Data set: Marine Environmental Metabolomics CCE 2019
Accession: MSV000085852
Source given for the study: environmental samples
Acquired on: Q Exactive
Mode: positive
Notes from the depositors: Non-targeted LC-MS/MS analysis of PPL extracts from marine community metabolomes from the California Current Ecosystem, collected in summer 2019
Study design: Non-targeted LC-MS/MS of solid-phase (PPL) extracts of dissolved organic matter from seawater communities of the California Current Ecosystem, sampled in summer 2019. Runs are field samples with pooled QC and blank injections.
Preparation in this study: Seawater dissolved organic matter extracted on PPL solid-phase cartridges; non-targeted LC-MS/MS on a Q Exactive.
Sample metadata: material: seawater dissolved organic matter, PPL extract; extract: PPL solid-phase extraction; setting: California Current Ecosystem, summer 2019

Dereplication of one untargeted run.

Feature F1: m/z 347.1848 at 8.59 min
81.071:33[C6H9+] 93.070:77[C7H9+] 95.086:29[C7H11+] 105.070:30[C8H9+] 107.086:34[C8H11+] 119.086:33[C9H11+] 121.101:65[C9H13+] 133.101:37 145.042:29 145.101:33 157.101:29[C12H13+ (loss of C8H14O5)] 159.117:54[C12H15+ (loss of C8H12O5)] 161.133:34[C12H17+ (loss of C8H10O5)] 181.087:31[C10H13O3+ (loss of C10H14O2)] 221.153:35 231.138:36[C15H19O2+ (loss of C5H8O3)] 275.164:55[C17H23O3+ (loss of C3H4O2)] 287.164:30[C18H23O3+ (loss of C2H4O2)] 311.138:55 329.148:32 329.176:36[C20H25O4+ (loss of H2O)] 347.185:100[precursor]
Ion formula C20H27O5+; adduct and structure open.

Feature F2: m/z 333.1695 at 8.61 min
93.071:28[C7H9+] 95.086:27[C7H11+] 105.070:28[C8H9+] 107.086:33[C8H11+] 119.086:36[C9H11+] 133.101:34 135.081:33[C9H11O+ (loss of C10H14O4)] 145.101:41 157.101:30[C12H13+ (loss of C7H12O5)] 159.117:32[C12H15+ (loss of C7H10O5)] 161.097:29[C11H13O+ (loss of C8H12O4)] 171.117:39[C13H15+ (loss of C6H10O5)] 199.112:26[C14H15O+ (loss of C5H10O4)] 227.143:28 255.138:35[C17H19O2+ (loss of C2H6O3)] 269.154:37[C18H21O2+ (loss of CH2O2 + H2O)] 287.164:38[C18H23O3+ (loss of CH2O2)] 297.149:30[C19H21O3+ (loss of 2 H2O)] 297.186:35 315.159:59[C19H23O4+ (loss of H2O)] 315.196:49 333.169:100[precursor]
Ion formula C19H25O5+; adduct and structure open.

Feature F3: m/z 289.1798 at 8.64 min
109.065:11[C7H9O+ (loss of C11H16O2)] 119.086:8[C9H11+ (loss of C9H14O3)] 133.101:6 145.101:7 151.075:100[C9H11O2+ (loss of C9H14O)] 157.101:6[C12H13+ (loss of C6H12O3)] 159.117:9[C12H15+ (loss of C6H10O3)] 171.117:6[C13H15+ (loss of C5H10O3)] 183.117:7[C14H15+ (loss of C4H10O3)] 185.133:7[C14H17+ (loss of C4H8O3)] 187.112:8[C13H15O+ (loss of C5H10O2)] 197.132:6[C15H17+ (loss of C3H8O3)] 205.086:10[C12H13O3+ (loss of C6H12)] 215.106:7 217.122:7[C14H17O2+ (loss of C4H8O)] 229.122:11[C15H17O2+ (loss of C3H8O)] 229.159:9[C16H21O+ (loss of C2H4O2)] 243.138:12[C16H19O2+ (loss of C2H6O)] 243.174:11[C17H23O+ (loss of CH2O2)] 271.134:14 271.170:27[C18H23O2+ (loss of H2O)] 289.181:50[precursor]
Ion formula C18H25O3+; adduct and structure open.

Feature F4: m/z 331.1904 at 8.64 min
93.070:16[C7H9+] 95.050:17[C6H7O+] 105.070:17[C8H9+] 107.086:17[C8H11+] 109.065:16[C7H9O+] 119.086:23[C9H11+] 121.102:16[C9H13+] 145.101:17 151.075:16[C9H11O2+ (loss of C11H16O2)] 157.101:22[C12H13+ (loss of C8H14O4)] 175.112:16[C12H15O+ (loss of C8H12O3)] 183.117:17[C14H15+ (loss of C6H12O4)] 215.106:15[C14H15O2+ (loss of C6H12O2)] 229.123:15[C15H17O2+ (loss of C5H10O2)] 271.137:15 271.168:19 285.149:18[C18H21O3+ (loss of C2H6O)] 285.185:28[C19H25O2+ (loss of CH2O2)] 295.169:17[C20H23O2+ (loss of 2 H2O)] 313.144:18 313.180:56[C20H25O3+ (loss of H2O)] 331.190:100[precursor]
Ion formula C20H27O4+; adduct and structure open.

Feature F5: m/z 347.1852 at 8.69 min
81.071:23[C6H9+] 95.086:24[C7H11+] 107.086:29[C8H11+] 109.065:26[C7H9O+] 119.086:27[C9H11+] 121.101:23[C9H13+] 133.101:21 145.101:27 157.102:25[C12H13+ (loss of C8H14O5)] 159.117:25[C12H15+ (loss of C8H12O5)] 165.091:23[C10H13O2+ (loss of C10H14O3)] 171.117:21[C13H15+ (loss of C7H12O5)] 183.117:21[C14H15+ (loss of C6H12O5)] 269.155:22[C18H21O2+ (loss of C2H6O3)] 283.170:42[C19H23O2+ (loss of CH2O2 + H2O)] 287.165:24[C18H23O3+ (loss of C2H4O2)] 301.144:23[C18H21O4+ (loss of C2H6O)] 301.181:34[C19H25O3+ (loss of CH2O2)] 311.165:32[C20H23O3+ (loss of 2 H2O)] 329.139:25 329.175:61[C20H25O4+ (loss of H2O)] 347.185:100[precursor]
Ion formula C20H27O5+; adduct and structure open.

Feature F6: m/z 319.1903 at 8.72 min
81.071:24[C6H9+] 93.070:21[C7H9+] 107.086:28[C8H11+] 121.101:23[C9H13+ (loss of C10H14O4)] 131.086:21[C10H11+ (loss of C9H16O4)] 133.101:28 145.101:28 157.101:25[C12H13+ (loss of C7H14O4)] 159.117:25[C12H15+ (loss of C7H12O4)] 171.117:29[C13H15+ (loss of C6H12O4)] 199.112:22[C14H15O+ (loss of C5H12O3)] 213.127:22[C15H17O+ (loss of C4H10O3)] 241.122:21[C16H17O2+ (loss of C3H10O2)] 255.174:26 259.133:22[C16H19O3+ (loss of C3H8O)] 259.170:25[C17H23O2+ (loss of C2H4O2)] 273.149:23[C17H21O3+ (loss of C2H6O)] 273.184:32 283.170:28[C19H23O2+ (loss of 2 H2O)] 301.143:34 301.180:69[C19H25O3+ (loss of H2O)] 319.190:100[precursor]
Ion formula C19H27O4+; adduct and structure open.

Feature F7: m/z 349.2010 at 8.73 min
93.070:34[C7H9+] 95.086:43[C7H11+] 105.070:33[C8H9+] 107.086:37[C8H11+] 109.065:34[C7H9O+] 119.086:40[C9H11+] 121.102:32[C9H13+] 133.101:36 135.081:38[C9H11O+] 145.101:40 151.076:31[C9H11O2+ (loss of C11H18O3)] 157.101:33[C12H13+ (loss of C8H16O5)] 159.117:34[C12H15+ (loss of C8H14O5)] 171.117:29[C13H15+ (loss of C7H14O5)] 173.096:30[C12H13O+ (loss of C8H16O4)] 173.133:30[C13H17+ (loss of C7H12O5)] 271.169:33[C18H23O2+ (loss of C2H6O3)] 285.185:56[C19H25O2+ (loss of CH2O2 + H2O)] 303.196:39[C19H27O3+ (loss of CH2O2)] 313.180:59 331.191:100[C20H27O4+ (loss of H2O)] 349.201:76[precursor]
Likely formula C20H28O5 ([M+H]+, ion C20H29O5+).

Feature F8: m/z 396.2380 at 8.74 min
81.071:11[C6H9+] 83.050:100[C5H7O+] 93.070:17[C7H9+] 95.050:56[C6H7O+] 95.086:41[C7H11+] 107.086:23[C8H11+] 109.065:11[C7H9O+] 121.101:35[C9H13+] 123.081:23[C8H11O+] 133.101:11 137.096:17[C9H13O+] 139.112:33[C9H15O+] 143.071:11[C7H11O3+] 163.112:11[C11H15O+] 165.091:88[C10H13O2+] 179.143:32[C12H19O+] 315.196:12[C20H27O3+ (loss of CH7NO3)] 333.207:11[C20H29O4+ (loss of CH5NO2)] 343.190:12[C21H27O4+ (loss of 2 H2O + NH3)] 361.202:25[C21H29O5+ (loss of H2O + NH3)] 378.230:22[C21H32NO5+ (loss of H2O)] 379.217:12
Ion formula C21H34NO6+; adduct and structure open.

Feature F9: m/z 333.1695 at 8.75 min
107.086:16[C8H11+] 145.101:16 173.096:17[C12H13O+ (loss of C7H12O4)] 185.096:29[C13H13O+ (loss of C6H12O4)] 187.112:34[C13H15O+ (loss of C6H10O4)] 199.112:16[C14H15O+ (loss of C5H10O4)] 213.091:18[C14H13O2+ (loss of C5H12O3)] 227.107:36[C15H15O2+ (loss of C4H10O3)] 231.102:22[C14H15O3+ (loss of C5H10O2)] 233.117:17[C14H17O3+ (loss of C5H8O2)] 241.123:18[C16H17O2+ (loss of C3H8O3)] 245.117:35[C15H17O3+ (loss of C4H8O2)] 255.102:20[C16H15O3+ (loss of C3H10O2)] 273.112:77[C16H17O4+ (loss of C3H8O)] 274.120:18[C16H18O4+•] 287.128:100[C17H19O4+ (loss of C2H6O)] 287.164:14 301.144:16[C18H21O4+ (loss of CH4O)] 315.123:19 315.159:16 315.196:23 333.169:34[precursor]
Ion formula C19H25O5+; adduct and structure open.

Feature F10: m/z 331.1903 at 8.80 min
81.071:16[C6H9+] 93.070:18[C7H9+] 95.050:19[C6H7O+] 95.086:20[C7H11+] 105.070:16[C8H9+] 107.086:20[C8H11+] 119.086:19[C9H11+] 133.101:18 135.080:19[C9H11O+ (loss of C11H16O3)] 151.076:17[C9H11O2+ (loss of C11H16O2)] 157.101:17[C12H13+ (loss of C8H14O4)] 159.117:18[C12H15+ (loss of C8H12O4)] 171.117:21[C13H15+ (loss of C7H12O4)] 183.117:17[C14H15+ (loss of C6H12O4)] 225.128:18[C16H17O+ (loss of C4H10O3)] 229.122:16[C15H17O2+ (loss of C5H10O2)] 271.169:19 285.185:37[C19H25O2+ (loss of CH2O2)] 295.170:20[C20H23O2+ (loss of 2 H2O)] 313.143:22 313.180:57[C20H25O3+ (loss of H2O)] 331.190:100[precursor]
Ion formula C20H27O4+; adduct and structure open.

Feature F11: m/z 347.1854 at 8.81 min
81.071:22[C6H9+] 93.070:22[C7H9+] 95.050:16[C6H7O+] 95.086:20[C7H11+] 97.065:26[C6H9O+] 107.086:20[C8H11+] 109.102:25[C8H13+] 119.086:15[C9H11+] 121.101:29[C9H13+] 157.101:17[C12H13+ (loss of C8H14O5)] 171.117:16[C13H15+ (loss of C7H12O5)] 237.221:24 241.159:15[C17H21O+ (loss of C3H6O4)] 269.154:19[C18H21O2+ (loss of C2H6O3)] 283.169:27[C19H23O2+ (loss of CH2O2 + H2O)] 287.128:21 287.165:17[C18H23O3+ (loss of C2H4O2)] 301.180:28[C19H25O3+ (loss of CH2O2)] 311.164:19[C20H23O3+ (loss of 2 H2O)] 315.159:26 329.175:42[C20H25O4+ (loss of H2O)] 347.184:100[precursor]
Ion formula C20H27O5+; adduct and structure open.

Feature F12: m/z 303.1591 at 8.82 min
81.071:10[C6H9+] 107.086:13[C8H11+ (loss of C10H12O4)] 119.086:13[C9H11+ (loss of C9H12O4)] 123.081:10[C8H11O+ (loss of C10H12O3)] 133.102:11 145.101:13 157.102:12[C12H13+ (loss of C6H10O4)] 159.117:12[C12H15+ (loss of C6H8O4)] 171.117:13[C13H15+ (loss of C5H8O4)] 197.133:17[C15H17+ (loss of C3H6O4)] 201.091:13[C13H13O2+ (loss of C5H10O2)] 201.128:10[C14H17O+ (loss of C4H6O3)] 211.148:15[C16H19+ (loss of C2H4O4)] 215.143:22[C15H19O+ (loss of C3H4O3)] 225.127:11[C16H17O+ (loss of C2H6O3)] 239.143:16[C17H19O+ (loss of CH2O2 + H2O)] 242.239:23 243.138:32[C16H19O2+ (loss of C2H4O2)] 257.154:29[C17H21O2+ (loss of CH2O2)] 285.149:36[C18H21O3+ (loss of H2O)] 285.185:18 303.159:100[precursor]
Ion formula C18H23O4+; adduct and structure open.

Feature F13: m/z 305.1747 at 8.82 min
81.071:18[C6H9+] 95.086:22[C7H11+] 107.086:25[C8H11+ (loss of C10H14O4)] 109.065:17[C7H9O+ (loss of C11H16O3)] 109.102:17[C8H13+ (loss of C10H12O4)] 119.086:18[C9H11+ (loss of C9H14O4)] 121.101:17[C9H13+ (loss of C9H12O4)] 133.101:19 145.101:18 157.101:22[C12H13+ (loss of C6H12O4)] 159.117:22[C12H15+ (loss of C6H10O4)] 171.117:21[C13H15+ (loss of C5H10O4)] 203.107:19[C13H15O2+ (loss of C5H10O2)] 227.143:22[C16H19O+ (loss of C2H6O3)] 241.159:21[C17H21O+ (loss of CH2O2 + H2O)] 245.153:30[C16H21O2+ (loss of C2H4O2)] 259.169:38 269.154:24[C18H21O2+ (loss of 2 H2O)] 287.129:20 287.165:72[C18H23O3+ (loss of H2O)] 287.201:17 305.175:100[precursor]
Ion formula C18H25O4+; adduct and structure open.

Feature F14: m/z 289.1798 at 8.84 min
95.086:14[C7H11+ (loss of C11H14O3)] 107.086:16[C8H11+ (loss of C10H14O3)] 119.086:19[C9H11+ (loss of C9H14O3)] 121.102:14[C9H13+ (loss of C9H12O3)] 133.101:17 145.101:16 151.075:21[C9H11O2+ (loss of C9H14O)] 159.117:20[C12H15+ (loss of C6H10O3)] 161.096:14[C11H13O+ (loss of C7H12O2)] 171.117:13[C13H15+ (loss of C5H10O3)] 173.097:16[C12H13O+ (loss of C6H12O2)] 183.117:13[C14H15+ (loss of C4H10O3)] 185.132:16[C14H17+ (loss of C4H8O3)] 187.112:18[C13H15O+ (loss of C5H10O2)] 215.107:16[C14H15O2+ (loss of C4H10O)] 229.122:21 229.159:21[C16H21O+ (loss of C2H4O2)] 243.138:23[C16H19O2+ (loss of C2H6O)] 243.174:24[C17H23O+ (loss of CH2O2)] 271.133:26 271.170:54[C18H23O2+ (loss of H2O)] 289.180:100[precursor]
Ion formula C18H25O3+; adduct and structure open.

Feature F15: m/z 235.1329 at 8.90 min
93.070:9[C7H9+ (loss of C7H10O3)] 105.070:15[C8H9+ (loss of C6H10O3)] 107.086:10[C8H11+ (loss of C6H8O3)] 109.065:10[C7H9O+ (loss of C7H10O2)] 111.044:8[C6H7O2+ (loss of C8H12O)] 119.086:20[C9H11+ (loss of C5H8O3)] 131.086:8[C10H11+ (loss of C4H8O3)] 133.065:9[C9H9O+ (loss of C5H10O2)] 133.101:18 135.081:8[C9H11O+ (loss of C5H8O2)] 147.081:13[C10H11O+ (loss of C4H8O2)] 147.117:10[C11H15+ (loss of C3H4O3)] 153.055:100[C8H9O3+ (loss of C6H10)] 161.096:11[C11H13O+ (loss of C3H6O2)] 161.132:12[C12H17+ (loss of C2H2O3)] 175.076:8[C11H11O2+ (loss of C3H8O)] 175.112:19[C12H15O+ (loss of C2H4O2)] 175.148:10 189.127:16[C13H17O+ (loss of CH2O2)] 217.123:18[C14H17O2+ (loss of H2O)] 217.159:15 235.132:36[precursor]
Ion formula C14H19O3+; adduct and structure open.

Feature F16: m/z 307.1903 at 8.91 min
93.070:30[C7H9+] 95.086:50[C7H11+] 105.070:29[C8H9+] 107.086:38[C8H11+] 109.102:28[C8H13+ (loss of C10H14O4)] 119.086:39[C9H11+ (loss of C9H16O4)] 121.102:32[C9H13+ (loss of C9H14O4)] 133.101:41 145.101:43 147.117:31[C11H15+ (loss of C7H12O4)] 159.117:35[C12H15+ (loss of C6H12O4)] 161.096:26[C11H13O+ (loss of C7H14O3)] 185.133:29[C14H17+ (loss of C4H10O4)] 229.159:27[C16H21O+ (loss of C2H6O3)] 231.138:35[C15H19O2+ (loss of C3H8O2)] 243.175:28[C17H23O+ (loss of CH2O2 + H2O)] 247.169:40[C16H23O2+ (loss of C2H4O2)] 261.185:41[C17H25O2+ (loss of CH2O2)] 271.170:50[C18H23O2+ (loss of 2 H2O)] 289.180:100[C18H25O3+ (loss of H2O)] 289.216:29 307.190:77[precursor]
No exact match. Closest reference: parthenolide, C=C1C(=O)OC2C1CCC(C)=CCCC1(C)OC21 ([M+H]+ 249.1485), shifted by +58.0419 (+C3H6O). Formula C18H26O4, [M+H]+. Treat the relationship as a lead only.

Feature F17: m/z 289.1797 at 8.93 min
107.086:14[C8H11+ (loss of C10H14O3)] 119.086:14[C9H11+ (loss of C9H14O3)] 121.101:14[C9H13+ (loss of C9H12O3)] 145.101:20 151.076:15[C9H11O2+ (loss of C9H14O)] 157.101:16[C12H13+ (loss of C6H12O3)] 159.117:22[C12H15+ (loss of C6H10O3)] 169.101:14[C13H13+ (loss of C5H12O3)] 171.117:17[C13H15+ (loss of C5H10O3)] 173.096:16[C12H13O+ (loss of C6H12O2)] 183.117:16[C14H15+ (loss of C4H10O3)] 185.133:16[C14H17+ (loss of C4H8O3)] 187.112:18[C13H15O+ (loss of C5H10O2)] 215.106:17[C14H15O2+ (loss of C4H10O)] 229.122:24[C15H17O2+ (loss of C3H8O)] 229.159:23[C16H21O+ (loss of C2H4O2)] 231.138:18[C15H19O2+ (loss of C3H6O)] 243.138:22[C16H19O2+ (loss of C2H6O)] 243.174:31[C17H23O+ (loss of CH2O2)] 271.134:19 271.170:61[C18H23O2+ (loss of H2O)] 289.180:100[precursor]
Ion formula C18H25O3+; adduct and structure open.

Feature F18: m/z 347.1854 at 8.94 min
93.071:22[C7H9+] 95.086:26[C7H11+] 109.065:21[C7H9O+] 109.102:21[C8H13+] 119.086:23[C9H11+] 121.102:22[C9H13+] 133.102:23 145.101:22 157.101:25[C12H13+ (loss of C8H14O5)] 159.117:23[C12H15+ (loss of C8H12O5)] 161.096:20[C11H13O+ (loss of C9H14O4)] 171.117:27[C13H15+ (loss of C7H12O5)] 175.112:21[C12H15O+ (loss of C8H12O4)] 187.112:20[C13H15O+ (loss of C7H12O4)] 269.154:25[C18H21O2+ (loss of C2H6O3)] 283.170:32[C19H23O2+ (loss of CH2O2 + H2O)] 287.165:21[C18H23O3+ (loss of C2H4O2)] 301.180:35[C19H25O3+ (loss of CH2O2)] 311.164:47 329.175:53[C20H25O4+ (loss of H2O)] 329.211:20 347.185:100[precursor]
Ion formula C20H27O5+; adduct and structure open.

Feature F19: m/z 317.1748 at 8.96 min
105.070:15[C8H9+] 107.086:16[C8H11+] 109.102:29[C8H13+] 119.086:18[C9H11+ (loss of C10H14O4)] 121.102:13[C9H13+ (loss of C10H12O4)] 131.086:15[C10H11+ (loss of C9H14O4)] 133.101:18 145.101:17 147.117:30[C11H15+ (loss of C8H10O4)] 157.101:15[C12H13+ (loss of C7H12O4)] 159.117:14[C12H15+ (loss of C7H10O4)] 171.117:20[C13H15+ (loss of C6H10O4)] 189.127:98[C13H17O+ (loss of C6H8O3)] 211.149:14[C16H19+ (loss of C3H6O4)] 243.138:13[C16H19O2+ (loss of C3H6O2)] 253.159:17[C18H21O+ (loss of CH2O2 + H2O)] 257.154:20[C17H21O2+ (loss of C2H4O2)] 271.170:31[C18H23O2+ (loss of CH2O2)] 281.154:15[C19H21O2+ (loss of 2 H2O)] 299.165:39[C19H23O3+ (loss of H2O)] 299.201:18 317.175:100[precursor]
Ion formula C19H25O4+; adduct and structure open.

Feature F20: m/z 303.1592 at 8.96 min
93.070:23[C7H9+] 95.086:19[C7H11+] 105.070:28[C8H9+ (loss of C10H14O4)] 107.086:23[C8H11+ (loss of C10H12O4)] 119.086:24[C9H11+ (loss of C9H12O4)] 131.086:20[C10H11+ (loss of C8H12O4)] 133.102:23 143.086:33[C11H11+ (loss of C7H12O4)] 145.101:24 157.101:29[C12H13+ (loss of C6H10O4)] 161.096:19[C11H13O+ (loss of C7H10O3)] 169.101:19[C13H13+ (loss of C5H10O4)] 171.117:21[C13H15+ (loss of C5H8O4)] 183.117:19[C14H15+ (loss of C4H8O4)] 197.133:50[C15H17+ (loss of C3H6O4)] 225.127:25 239.143:27[C17H19O+ (loss of CH2O2 + H2O)] 243.138:34[C16H19O2+ (loss of C2H4O2)] 257.154:56[C17H21O2+ (loss of CH2O2)] 285.149:53[C18H21O3+ (loss of H2O)] 285.185:30 303.159:100[precursor]
Ion formula C18H23O4+; adduct and structure open.

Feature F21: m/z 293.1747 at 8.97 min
95.050:35 95.086:50[C7H11+ (loss of C10H14O4)] 105.070:38[C8H9+ (loss of C9H16O4)] 107.086:47[C8H11+ (loss of C9H14O4)] 109.102:77[C8H13+ (loss of C9H12O4)] 119.086:49[C9H11+ (loss of C8H14O4)] 121.101:44[C9H13+ (loss of C8H12O4)] 131.086:35[C10H11+ (loss of C7H14O4)] 133.101:53 135.044:44 137.096:35[C9H13O+ (loss of C8H12O3)] 145.101:47 147.117:45[C11H15+ (loss of C6H10O4)] 159.117:52[C12H15+ (loss of C5H10O4)] 173.133:35 187.112:35[C13H15O+ (loss of C4H10O3)] 229.159:46[C16H21O+ (loss of CH2O2 + H2O)] 247.170:85[C16H23O2+ (loss of CH2O2)] 257.154:50[C17H21O2+ (loss of 2 H2O)] 275.164:100[C17H23O3+ (loss of H2O)] 275.200:57 293.175:93[precursor]
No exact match. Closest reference: parthenolide, C=C1C(=O)OC2C1CCC(C)=CCCC1(C)OC21 ([M+H]+ 249.1485), shifted by +44.0262 (+C2H4O). Ion C17H25O4+, neutral C17H24O4. The formula is firmer than the structure.

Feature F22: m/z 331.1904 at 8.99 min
81.071:18[C6H9+] 93.071:20[C7H9+] 95.086:16[C7H11+] 107.086:24[C8H11+] 111.045:16[C6H7O2+] 119.086:23[C9H11+] 121.102:16[C9H13+] 125.060:17[C7H9O2+] 133.101:15 143.071:25[C7H11O3+ (loss of C13H16O)] 145.101:16 151.075:20[C9H11O2+ (loss of C11H16O2)] 157.102:15[C12H13+ (loss of C8H14O4)] 183.117:15[C14H15+ (loss of C6H12O4)] 189.127:17[C13H17O+ (loss of C7H10O3)] 204.079:31[C12H12O3+•] 229.122:18[C15H17O2+ (loss of C5H10O2)] 267.175:15[C19H23O+ (loss of CH2O2 + H2O)] 285.185:27[C19H25O2+ (loss of CH2O2)] 313.144:23 313.181:49[C20H25O3+ (loss of H2O)] 331.191:100[precursor]
Ion formula C20H27O4+; adduct and structure open.

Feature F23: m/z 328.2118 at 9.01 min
107.086:13[C8H11+] 121.102:8[C9H13+] 145.101:7 149.096:42[C10H13O+ (loss of C7H17NO4)] 159.117:9[C12H15+ (loss of C5H15NO5)] 161.133:8[C12H17+ (loss of C5H13NO5)] 187.148:9[C14H19+ (loss of C3H11NO5)] 191.107:17 199.148:7[C15H19+ (loss of C2H11NO5)] 201.164:23[C15H21+ (loss of C2H9NO5)] 215.143:13[C15H19O+ (loss of C2H11NO4)] 219.102:14 229.159:65[C16H21O+ (loss of CH9NO4)] 231.175:8[C16H23O+ (loss of CH7NO4)] 233.117:12[C14H17O3+ (loss of C3H13NO2)] 233.153:8 247.169:38[C16H23O2+ (loss of CH7NO3)] 257.154:27[C17H21O2+ (loss of H9NO3)] 265.180:12[C16H25O3+ (loss of CH5NO2)] 275.164:100[C17H23O3+ (loss of 2 H2O + NH3)] 293.175:70[C17H25O4+ (loss of H2O + NH3)] 311.186:39[C17H27O5+ (loss of NH3)]
Likely formula C17H26O5 ([M+NH4]+, ion C17H30NO5+).

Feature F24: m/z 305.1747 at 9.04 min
95.086:16[C7H11+] 107.086:20[C8H11+ (loss of C10H14O4)] 109.065:15[C7H9O+ (loss of C11H16O3)] 119.086:13[C9H11+ (loss of C9H14O4)] 121.101:15[C9H13+ (loss of C9H12O4)] 133.101:13 145.101:15 151.075:16[C9H11O2+ (loss of C9H14O2)] 157.101:14[C12H13+ (loss of C6H12O4)] 159.117:18[C12H15+ (loss of C6H10O4)] 167.107:13[C10H15O2+ (loss of C8H10O2)] 171.117:18[C13H15+ (loss of C5H10O4)] 179.071:15[C10H11O3+ (loss of C8H14O)] 203.107:14[C13H15O2+ (loss of C5H10O2)] 227.143:13[C16H19O+ (loss of C2H6O3)] 241.159:16[C17H21O+ (loss of CH2O2 + H2O)] 245.154:18[C16H21O2+ (loss of C2H4O2)] 259.169:33[C17H23O2+ (loss of CH2O2)] 269.154:15[C18H21O2+ (loss of 2 H2O)] 287.164:39[C18H23O3+ (loss of H2O)] 288.168:26 305.175:100[precursor]
Ion formula C18H25O4+; adduct and structure open.

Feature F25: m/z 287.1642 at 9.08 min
107.086:12[C8H11+ (loss of C10H12O3)] 119.086:12[C9H11+ (loss of C9H12O3)] 121.101:11[C9H13+ (loss of C9H10O3)] 145.101:14 157.102:13[C12H13+ (loss of C6H10O3)] 159.117:12[C12H15+ (loss of C6H8O3)] 171.081:13[C12H11O+ (loss of C6H12O2)] 171.117:16[C13H15+ (loss of C5H8O3)] 173.132:11[C13H17+ (loss of C5H6O3)] 185.097:13[C13H13O+ (loss of C5H10O2)] 185.133:17[C14H17+ (loss of C4H6O3)] 199.112:13[C14H15O+ (loss of C4H8O2)] 199.149:12[C15H19+ (loss of C3H4O3)] 201.128:11[C14H17O+ (loss of C4H6O2)] 223.149:11[C17H19+ (loss of CH2O2 + H2O)] 227.106:12 227.143:23[C16H19O+ (loss of C2H4O2)] 229.123:11[C15H17O2+ (loss of C3H6O)] 241.159:55[C17H21O+ (loss of CH2O2)] 269.118:12 269.154:38[C18H21O2+ (loss of H2O)] 287.164:100[precursor]
Ion formula C18H23O3+; adduct and structure open.
